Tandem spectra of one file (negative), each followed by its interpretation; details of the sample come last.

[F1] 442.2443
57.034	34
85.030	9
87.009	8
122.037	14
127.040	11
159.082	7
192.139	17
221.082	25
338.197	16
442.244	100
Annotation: Tentative composition C22H36NO8-. Energy setting: 27.5.
Fragment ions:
  57.034: C3H5O-
  85.030: C4H5O2-
  87.009: C3H3O3-
  122.037: C7H6O2-•
  127.040: C6H7O3-
  159.082: C11H11O-
  192.139: C12H18NO-
  221.082: C12H13O4-
  338.197: C18H28NO5- (loss of C4H8O3)
  442.244: C22H36NO8- (precursor)

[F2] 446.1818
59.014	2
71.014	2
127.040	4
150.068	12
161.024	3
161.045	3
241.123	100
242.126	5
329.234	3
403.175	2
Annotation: Formula only (level 4): ion C23H28NO8-; adduct uncertain. Energy setting: 27.5.
Fragment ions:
  150.068: C9H10O2-•
  241.123: C16H17O2-

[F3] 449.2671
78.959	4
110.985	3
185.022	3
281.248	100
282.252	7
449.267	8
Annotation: Ion C22H42O7P-, likely [M-H]- of C22H43O7P; structure open. Likely class: Glycerophospholipids. Energy setting: 27.5.
Chance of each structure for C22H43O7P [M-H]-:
  CCCCCCCCC=CCCCCCCCC(=O)OCC(O)COP(=O)(O)OC, p=47%
  CCCCCCCCC=CCCCCCCCC(=O)OC(CO)COP(=O)(O)OC, p=17%
  (2-methoxy-3-phosphonooxypropyl) (Z)-octadec-9-enoate, CCCCCCCCC=CCCCCCCCC(=O)OCC(COP(=O)(O)O)OC, p=4%
  not listed, p=32%
Fragment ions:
  78.959: O3P-
  281.248: C18H33O2- (loss of C4H9O5P)
  449.267: C22H42O7P- (precursor)

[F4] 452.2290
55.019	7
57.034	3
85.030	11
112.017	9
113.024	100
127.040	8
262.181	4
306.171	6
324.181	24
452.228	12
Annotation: Ion formula C23H34NO8-; adduct and structure open. Energy setting: 27.5.
Fragment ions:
  55.019: C3H3O-
  85.030: C4H5O2-
  113.024: C5H5O3-
  127.040: C6H7O3-
  262.181: C16H24NO2- (loss of C7H10O6)
  306.171: C17H24NO4- (loss of C6H10O4)
  324.181: C17H26NO5- (loss of C6H8O3)
  452.228: C23H34NO8- (precursor)

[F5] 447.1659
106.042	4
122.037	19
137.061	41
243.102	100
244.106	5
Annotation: Ion C23H27O9-, likely [M-H]- of C23H28O9; structure open. Likely class: Stilbenes. Energy setting: 27.5.
Fragment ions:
  122.037: C7H6O2-•
  137.061: C8H9O2-
  243.102: C15H15O3-

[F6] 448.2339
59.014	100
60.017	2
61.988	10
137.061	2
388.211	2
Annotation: Tentative composition C24H34NO7-. Energy setting: 27.5.
Fragment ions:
  59.014: C2H3O2-

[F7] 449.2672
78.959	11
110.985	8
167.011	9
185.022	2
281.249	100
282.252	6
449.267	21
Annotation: Ion C22H42O7P-, likely [M-H]- of C22H43O7P; structure open. Likely class: Glycerophospholipids. Energy setting: 27.5.
Chance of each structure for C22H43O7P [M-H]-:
  CCCCCCCCC=CCCCCCCCC(=O)OCC(O)COP(=O)(O)OC, p=47%
  CCCCCCCCC=CCCCCCCCC(=O)OC(CO)COP(=O)(O)OC, p=17%
  (2-methoxy-3-phosphonooxypropyl) (Z)-octadec-9-enoate, CCCCCCCCC=CCCCCCCCC(=O)OCC(COP(=O)(O)O)OC, p=4%
  not listed, p=32%
Fragment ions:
  78.959: O3P-
  110.985: CH4O4P-
  167.011: C4H8O5P-
  281.249: C18H33O2- (loss of C4H9O5P)
  449.267: C22H42O7P- (precursor)

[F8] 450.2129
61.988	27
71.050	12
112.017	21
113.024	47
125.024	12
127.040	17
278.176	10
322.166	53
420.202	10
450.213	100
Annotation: Ion formula C23H32NO8-; adduct and structure open. Energy setting: 27.5.
Fragment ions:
  71.050: C4H7O-
  112.017: C5H4O3-•
  113.024: C5H5O3-
  125.024: C6H5O3-
  127.040: C6H7O3-
  278.176: C16H24NO3- (loss of C7H8O5)
  322.166: C17H24NO5- (loss of C6H8O3)
  420.202: C22H30NO7- (loss of CH2O)
  450.213: C23H32NO8- (precursor)

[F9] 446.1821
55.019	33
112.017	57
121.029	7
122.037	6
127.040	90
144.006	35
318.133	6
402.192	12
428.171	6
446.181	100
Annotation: Ion formula C23H28NO8-; adduct and structure open. Energy setting: 27.5.
Fragment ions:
  55.019: C3H3O-
  112.017: C5H4O3-•
  121.029: C7H5O2-
  127.040: C6H7O3-
  144.006: C5H4O5-•
  402.192: C22H28NO6- (loss of CO2)
  428.171: C23H26NO7- (loss of H2O)
  446.181: C23H28NO8- (precursor)

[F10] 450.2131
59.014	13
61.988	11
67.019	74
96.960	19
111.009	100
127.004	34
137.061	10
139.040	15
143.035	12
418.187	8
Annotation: Ion formula C23H32NO8-; adduct and structure open. Energy setting: 27.5.
Fragment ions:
  59.014: C2H3O2-
  67.019: C4H3O-
  111.009: C5H3O3-
  127.004: C5H3O4-
  137.061: C8H9O2-
  139.040: C7H7O3-
  143.035: C6H7O4-
  418.187: C22H28NO7- (loss of CH4O)

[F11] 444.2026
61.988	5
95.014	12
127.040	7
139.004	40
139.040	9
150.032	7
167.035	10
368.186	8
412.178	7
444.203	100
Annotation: Ion formula C24H30NO7-; adduct and structure open. Energy setting: 27.5.
Fragment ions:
  95.014: C5H3O2-
  127.040: C6H7O3-
  139.040: C7H7O3-
  150.032: C8H6O3-•
  167.035: C8H7O4-
  368.186: C22H26NO4- (loss of C2H4O3)
  412.178: C23H26NO6- (loss of CH4O)
  444.203: C24H30NO7- (precursor)

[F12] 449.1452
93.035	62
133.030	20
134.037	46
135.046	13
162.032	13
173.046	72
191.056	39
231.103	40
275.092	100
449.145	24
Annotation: Ion formula C22H25O10-; adduct and structure open. Likely class: Organooxygen compounds. Energy setting: 27.5.
Fragment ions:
  93.035: C6H5O-
  133.030: C8H5O2-
  134.037: C8H6O2-•
  135.046: C8H7O2-
  162.032: C9H6O3-•
  173.046: C7H9O5-
  191.056: C7H11O6-
  231.103: C14H15O3-
  275.092: C15H15O5- (loss of C7H10O5)
  449.145: C22H25O10- (precursor)

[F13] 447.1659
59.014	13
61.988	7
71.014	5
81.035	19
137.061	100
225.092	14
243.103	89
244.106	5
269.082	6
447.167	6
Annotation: Ion C23H27O9-, likely [M-H]- of C23H28O9; structure open. Likely class: Stilbenes. Energy setting: 27.5.
Fragment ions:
  59.014: C2H3O2-
  71.014: C3H3O2-
  81.035: C5H5O-
  137.061: C8H9O2-
  225.092: C15H13O2-
  243.103: C15H15O3-
  269.082: C16H13O4- (loss of C7H14O5)
  447.167: C23H27O9- (precursor)

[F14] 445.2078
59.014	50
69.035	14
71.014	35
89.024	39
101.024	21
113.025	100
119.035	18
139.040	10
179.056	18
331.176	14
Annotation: Ion formula C21H33O10-; adduct and structure open. Likely class: Prenol lipids. Energy setting: 27.5.
Chance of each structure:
  CC(C=CC1(O)C(C)(C)CC(OC2OC(CO)C(O)C(O)C2O)CC1(C)O)=CC(=O)O as [M-H]-, p=5%
  CC(=O)C=CC=C1C(C)(C)CC(OC2OC(CO)C(O)C(O)C2O)CC1(C)O as [M+HCOO]-, p=4%
  CC(=CCC(COC1OC(CO)C(O)C(O)C1O)C(C)C(=O)O)CC1CC(C)C(=O)O1 as [M-H]-, p=3%
  not listed, p=88%
Fragment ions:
  59.014: C2H3O2-
  69.035: C4H5O-
  71.014: C3H3O2-
  89.024: C3H5O3-
  101.024: C4H5O3-
  113.025: C5H5O3-
  119.035: C4H7O4-
  139.040: C7H7O3-
  179.056: C6H11O6-
  331.176: C16H27O7- (loss of C5H6O3)

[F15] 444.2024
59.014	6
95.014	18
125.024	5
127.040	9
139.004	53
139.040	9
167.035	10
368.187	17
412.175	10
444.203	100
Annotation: Ion formula C24H30NO7-; adduct and structure open. Energy setting: 27.5.
Fragment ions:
  59.014: C2H3O2-
  95.014: C5H3O2-
  125.024: C6H5O3-
  127.040: C6H7O3-
  139.040: C7H7O3-
  167.035: C8H7O4-
  368.187: C22H26NO4- (loss of C2H4O3)
  444.203: C24H30NO7- (precursor)

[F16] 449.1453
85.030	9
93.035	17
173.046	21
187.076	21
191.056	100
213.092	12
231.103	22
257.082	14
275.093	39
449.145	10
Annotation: Ion C22H25O10-, likely [M-H]- of C22H26O10; structure open. Likely class: Organooxygen compounds. Energy setting: 27.5.
Fragment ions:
  85.030: C4H5O2-
  93.035: C6H5O-
  173.046: C7H9O5-
  187.076: C12H11O2-
  191.056: C7H11O6-
  213.092: C14H13O2-
  231.103: C14H15O3-
  257.082: C15H13O4- (loss of C7H12O6)
  275.093: C15H15O5- (loss of C7H10O5)
  449.145: C22H25O10- (precursor)

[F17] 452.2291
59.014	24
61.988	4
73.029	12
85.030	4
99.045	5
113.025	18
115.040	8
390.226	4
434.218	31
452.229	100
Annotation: Ion formula C23H34NO8-; adduct and structure open. Energy setting: 27.5.
Fragment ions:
  59.014: C2H3O2-
  73.029: C3H5O2-
  85.030: C4H5O2-
  99.045: C5H7O2-
  113.025: C5H5O3-
  115.040: C5H7O3-
  434.218: C23H32NO7- (loss of H2O)
  452.229: C23H34NO8- (precursor)

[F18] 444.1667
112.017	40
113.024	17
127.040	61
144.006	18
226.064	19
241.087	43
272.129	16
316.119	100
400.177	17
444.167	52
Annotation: Tentative composition C23H26NO8-. Energy setting: 27.5.
Fragment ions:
  112.017: C5H4O3-•
  113.024: C5H5O3-
  127.040: C6H7O3-
  144.006: C5H4O5-•
  226.064: C14H10O3-•
  241.087: C15H13O3-
  272.129: C16H18NO3- (loss of C7H8O5)
  316.119: C17H18NO5- (loss of C6H8O3)
  400.177: C22H26NO6- (loss of CO2)
  444.167: C23H26NO8- (precursor)

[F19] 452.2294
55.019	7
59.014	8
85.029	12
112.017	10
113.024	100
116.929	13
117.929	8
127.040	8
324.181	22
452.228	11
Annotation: Ion formula C23H34NO8-; adduct and structure open. Energy setting: 27.5.
Fragment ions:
  55.019: C3H3O-
  59.014: C2H3O2-
  85.029: C4H5O2-
  112.017: C5H4O3-•
  113.024: C5H5O3-
  127.040: C6H7O3-
  324.181: C17H26NO5- (loss of C6H8O3)
  452.228: C23H34NO8- (precursor)

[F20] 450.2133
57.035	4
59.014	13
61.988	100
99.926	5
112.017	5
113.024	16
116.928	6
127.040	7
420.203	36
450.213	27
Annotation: Tentative composition C23H32NO8-. Energy setting: 27.5.
Fragment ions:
  57.035: C3H5O-
  59.014: C2H3O2-
  113.024: C5H5O3-
  127.040: C6H7O3-
  420.203: C22H30NO7- (loss of CH2O)
  450.213: C23H32NO8- (precursor)

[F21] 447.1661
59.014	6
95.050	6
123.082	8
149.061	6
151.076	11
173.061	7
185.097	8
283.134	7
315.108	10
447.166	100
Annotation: Ion C23H27O9-, likely [M-H]- of C23H28O9; structure open. Energy setting: 27.5.
Fragment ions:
  59.014: C2H3O2-
  95.050: C6H7O-
  123.082: C8H11O-
  149.061: C9H9O2-
  151.076: C9H11O2-
  173.061: C11H9O2-
  185.097: C13H13O-
  283.134: C18H19O3- (loss of C5H8O6)
  315.108: C14H19O8- (loss of C9H8O)
  447.166: C23H27O9- (precursor)

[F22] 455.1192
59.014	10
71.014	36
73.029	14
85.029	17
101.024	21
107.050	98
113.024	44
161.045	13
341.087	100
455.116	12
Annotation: Ion formula C20H23O12-; adduct and structure open. Energy setting: 27.5.
Fragment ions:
  59.014: C2H3O2-
  71.014: C3H3O2-
  73.029: C3H5O2-
  85.029: C4H5O2-
  101.024: C4H5O3-
  107.050: C7H7O-
  113.024: C5H5O3-
  161.045: C6H9O5-
  341.087: C15H17O9- (loss of C5H6O3)
  455.116: C20H23O12- (precursor)

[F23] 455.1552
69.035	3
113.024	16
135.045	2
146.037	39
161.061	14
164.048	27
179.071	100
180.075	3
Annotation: Ion C21H27O11-, likely [M-H]- of C21H28O11; structure open. Energy setting: 27.5.
Fragment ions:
  113.024: C5H5O3-
  146.037: C9H6O2-•
  161.061: C10H9O2-
  164.048: C9H8O3-•
  179.071: C10H11O3-

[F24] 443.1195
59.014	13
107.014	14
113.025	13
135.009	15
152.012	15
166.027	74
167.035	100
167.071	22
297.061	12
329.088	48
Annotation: Ion C19H23O12-, likely [M-H]- of C19H24O12; structure open. Energy setting: 27.5.
Fragment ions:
  59.014: C2H3O2-
  113.025: C5H5O3-
  152.012: C7H4O4-•
  166.027: C8H6O4-•
  167.035: C8H7O4-
  167.071: C9H11O3-
  297.061: C13H13O8- (loss of C6H10O4)
  329.088: C14H17O9- (loss of C5H6O3)

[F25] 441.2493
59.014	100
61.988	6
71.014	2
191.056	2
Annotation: Ion C23H37O8-, likely [M-H]- of C23H38O8; structure open. Energy setting: 27.5.
Fragment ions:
  59.014: C2H3O2-

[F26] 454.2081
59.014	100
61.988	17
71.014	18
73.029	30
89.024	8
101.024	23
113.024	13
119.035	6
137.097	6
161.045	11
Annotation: Formula only (level 4): ion C22H32NO9-; adduct uncertain. Energy setting: 27.5.
Fragment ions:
  59.014: C2H3O2-
  71.014: C3H3O2-
  73.029: C3H5O2-
  89.024: C3H5O3-
  101.024: C4H5O3-
  113.024: C5H5O3-
  119.035: C4H7O4-
  137.097: C9H13O-
  161.045: C6H9O5-

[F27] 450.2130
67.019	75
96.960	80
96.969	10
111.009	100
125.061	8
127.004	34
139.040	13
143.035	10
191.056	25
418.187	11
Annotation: Ion formula C23H32NO8-; adduct and structure open. Energy setting: 27.5.
Fragment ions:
  67.019: C4H3O-
  111.009: C5H3O3-
  125.061: C7H9O2-
  127.004: C5H3O4-
  139.040: C7H7O3-
  143.035: C6H7O4-
  191.056: C7H11O6-
  418.187: C22H28NO7- (loss of CH4O)

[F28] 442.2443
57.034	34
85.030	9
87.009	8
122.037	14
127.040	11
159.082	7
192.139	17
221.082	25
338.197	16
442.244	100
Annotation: Tentative composition C22H36NO8-. Energy setting: 27.5.
Fragment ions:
  57.034: C3H5O-
  85.030: C4H5O2-
  87.009: C3H3O3-
  122.037: C7H6O2-•
  127.040: C6H7O3-
  159.082: C11H11O-
  192.139: C12H18NO-
  221.082: C12H13O4-
  338.197: C18H28NO5- (loss of C4H8O3)
  442.244: C22H36NO8- (precursor)

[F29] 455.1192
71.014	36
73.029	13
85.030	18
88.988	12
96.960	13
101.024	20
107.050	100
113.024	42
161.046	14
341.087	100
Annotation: Ion formula C20H23O12-; adduct and structure open. Energy setting: 27.5.
Fragment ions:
  71.014: C3H3O2-
  73.029: C3H5O2-
  85.030: C4H5O2-
  88.988: C2HO4-
  101.024: C4H5O3-
  107.050: C7H7O-
  113.024: C5H5O3-
  161.046: C6H9O5-
  341.087: C15H17O9- (loss of C5H6O3)

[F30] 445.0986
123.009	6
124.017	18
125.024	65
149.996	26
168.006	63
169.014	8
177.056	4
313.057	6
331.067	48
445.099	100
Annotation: Ion C18H21O13-, likely [M-H]- of C18H22O13; structure open. Energy setting: 27.5.
Fragment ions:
  124.017: C6H4O3-•
  125.024: C6H5O3-
  168.006: C7H4O5-•
  169.014: C7H5O5-
  177.056: C10H9O3-
  313.057: C13H13O9- (loss of C5H8O4)
  331.067: C13H15O10- (loss of C5H6O3)
  445.099: C18H21O13- (precursor)

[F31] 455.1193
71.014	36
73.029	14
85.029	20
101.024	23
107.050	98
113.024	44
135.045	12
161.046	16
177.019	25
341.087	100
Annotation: Ion formula C20H23O12-; adduct and structure open. Energy setting: 27.5.
Fragment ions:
  71.014: C3H3O2-
  73.029: C3H5O2-
  85.029: C4H5O2-
  101.024: C4H5O3-
  107.050: C7H7O-
  113.024: C5H5O3-
  135.045: C8H7O2-
  161.046: C6H9O5-
  177.019: C9H5O4-
  341.087: C15H17O9- (loss of C5H6O3)

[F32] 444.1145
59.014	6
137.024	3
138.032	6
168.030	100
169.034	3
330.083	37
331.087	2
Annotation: Ion C18H22NO12-; neutral C18H23NO12, RDBE 8; structure open. Energy setting: 27.5.
Fragment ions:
  59.014: C2H3O2-
  168.030: C7H6NO4-
  330.083: C13H16NO9- (loss of C5H6O3)

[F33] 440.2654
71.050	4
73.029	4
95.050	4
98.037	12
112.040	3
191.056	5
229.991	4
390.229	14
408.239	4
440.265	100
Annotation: Ion C23H38NO7-, likely [M-H]- of C23H39NO7; structure open. Energy setting: 27.5.
Fragment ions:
  71.050: C4H7O-
  73.029: C3H5O2-
  95.050: C6H7O-
  112.040: C5H6NO2-
  191.056: C7H11O6-
  390.229: C22H32NO5- (loss of CH6O2)
  408.239: C22H34NO6- (loss of CH4O)
  440.265: C23H38NO7- (precursor)

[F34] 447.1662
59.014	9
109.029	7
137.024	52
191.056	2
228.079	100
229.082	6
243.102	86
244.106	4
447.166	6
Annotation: Tentative composition C23H27O9-. Energy setting: 27.5.
Fragment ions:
  59.014: C2H3O2-
  109.029: C6H5O2-
  137.024: C7H5O3-
  228.079: C14H12O3-•
  243.102: C15H15O3-
  447.166: C23H27O9- (precursor)

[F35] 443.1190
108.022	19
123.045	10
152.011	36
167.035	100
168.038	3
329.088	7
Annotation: Ion C19H23O12-, likely [M-H]- of C19H24O12; structure open. Energy setting: 27.5.
Fragment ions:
  108.022: C6H4O2-•
  123.045: C7H7O2-
  152.011: C7H4O4-•
  167.035: C8H7O4-
  329.088: C14H17O9- (loss of C5H6O3)

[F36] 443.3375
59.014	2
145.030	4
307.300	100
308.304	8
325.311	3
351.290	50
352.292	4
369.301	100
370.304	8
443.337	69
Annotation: Ion formula C25H47O6-; adduct and structure open. Energy setting: 27.5.
Fragment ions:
  307.300: C21H39O- (loss of C4H8O5)
  351.290: C22H39O3- (loss of C3H8O3)
  369.301: C22H41O4- (loss of C3H6O2)
  443.337: C25H47O6- (precursor)

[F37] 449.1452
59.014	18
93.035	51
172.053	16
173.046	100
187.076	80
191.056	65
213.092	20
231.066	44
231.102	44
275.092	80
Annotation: Ion C22H25O10-, likely [M-H]- of C22H26O10; structure open. Likely class: Organooxygen compounds. Energy setting: 27.5.
Fragment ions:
  59.014: C2H3O2-
  93.035: C6H5O-
  172.053: C11H8O2-•
  173.046: C7H9O5-
  187.076: C12H11O2-
  191.056: C7H11O6-
  213.092: C14H13O2-
  231.066: C13H11O4-
  231.102: C14H15O3-
  275.092: C15H15O5- (loss of C7H10O5)

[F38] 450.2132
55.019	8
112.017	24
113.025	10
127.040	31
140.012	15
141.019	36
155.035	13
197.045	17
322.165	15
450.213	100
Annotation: Ion formula C23H32NO8-; adduct and structure open. Energy setting: 27.5.
Fragment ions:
  55.019: C3H3O-
  112.017: C5H4O3-•
  113.025: C5H5O3-
  127.040: C6H7O3-
  140.012: C6H4O4-•
  141.019: C6H5O4-
  155.035: C7H7O4-
  197.045: C9H9O5-
  322.165: C17H24NO5- (loss of C6H8O3)
  450.213: C23H32NO8- (precursor)

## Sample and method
Organism listed for the study: Stemona japonica
Mass spectrometer: Q Exactive
Title: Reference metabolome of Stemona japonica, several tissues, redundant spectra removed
